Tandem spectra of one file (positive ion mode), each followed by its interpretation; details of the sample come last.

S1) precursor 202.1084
79.030 5 C4H3N2+
81.045 4 C4H5N2+
83.061 3
93.045 7 C5H5N2+
95.061 6 C5H7N2+
107.061 3
110.071 4
119.060 3
120.056 20 C6H6N3+
121.064 5
122.071 7 C6H8N3+
124.087 4 C6H10N3+
134.071 10 C7H8N3+
135.066 7 C6H7N4+
136.087 7 C7H10N3+
148.086 4
149.082 4
160.087 4
161.082 100 C8H9N4+
162.077 4
162.088 11
162.103 3
163.098 10 C8H11N4+
175.098 9 C9H11N4+
179.093 11
187.098 4
202.108 33 C10H12N5+ precursor
Annotation?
Composition C10H12N5+; not identified further. (p = 0.99). RT 6.5 min.

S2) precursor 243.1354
83.061 6 C4H7N2+
95.062 10
109.077 9
110.071 19 C5H8N3+
111.080 8
120.057 12
122.073 12
124.088 8
134.073 11
135.068 9
136.089 12
137.084 10
148.088 9
160.089 11
161.082 76 C8H9N4+
162.079 7 C7H8N5+
163.098 18 C8H11N4+
175.100 12
176.095 10
179.093 20
185.085 9
187.099 5
201.116 9
202.109 100 C10H12N5+
203.117 12 C10H13N5+•
220.119 49
226.180 36
243.136 45 C12H15N6+ precursor
What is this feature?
Composition C12H15N6+; not identified further. Another ion of the same compound would help confirm this. (p = 0.97). RT 6.5 min.

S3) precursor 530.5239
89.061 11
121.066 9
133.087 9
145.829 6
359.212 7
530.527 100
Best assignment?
No annotation. RT 6.5 min.

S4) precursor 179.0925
81.045 5 C4H5N2+
83.061 5 C4H7N2+
95.061 27 C5H7N2+
96.056 7 C4H6N3+
97.076 14 C5H9N2+
109.076 5 C6H9N2+
110.072 15 C5H8N3+
111.092 8 C6H11N2+
111.969 8
112.087 12 C5H10N3+
116.972 13
120.056 8 C6H6N3+
121.076 5 C7H9N2+
122.071 11 C6H8N3+
123.092 4 C7H11N2+
136.087 18 C7H10N3+
137.082 100 C6H9N4+
137.107 4
138.067 5 C6H8N3O+
138.086 7
138.102 19
139.061 5 C5H7N4O+
139.098 12
139.988 5
161.082 7 C8H9N4+
162.102 9
163.097 6
179.093 17 C8H11N4O+ precursor
Best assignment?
Composition C8H11N4O+; not identified further. (p = 0.96). RT 6.5 min.

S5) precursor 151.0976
81.045 4
82.066 6 C5H8N+
83.061 14 C4H7N2+
84.056 6 C3H6N3+
85.076 7 C4H9N2+
88.005 10
93.045 6 C5H5N2+
94.065 5 C6H8N+
95.061 13 C5H7N2+
97.010 4
97.076 11 C5H9N2+
107.061 6 C6H7N2+
108.056 3
109.076 26 C6H9N2+
110.072 79 C5H8N3+
111.056 3
111.079 100
111.091 22 C6H11N2+
112.087 35 C5H10N3+
122.071 7 C6H8N3+
123.092 4
124.087 22 C6H10N3+
134.071 15 C7H8N3+
135.091 8
136.087 14
151.098 98 C7H11N4+ precursor
Annotation?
Composition C7H11N4+; not identified further. Possibly formed in the source. (p = 0.99). RT 6.6 min.

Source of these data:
Listed for the study as a whole: Homo sapiens, environmental samples
Instrument: Orbitrap (Q-Exactive)
Study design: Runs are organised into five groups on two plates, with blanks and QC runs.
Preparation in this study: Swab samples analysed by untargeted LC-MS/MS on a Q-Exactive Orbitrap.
Material: swab
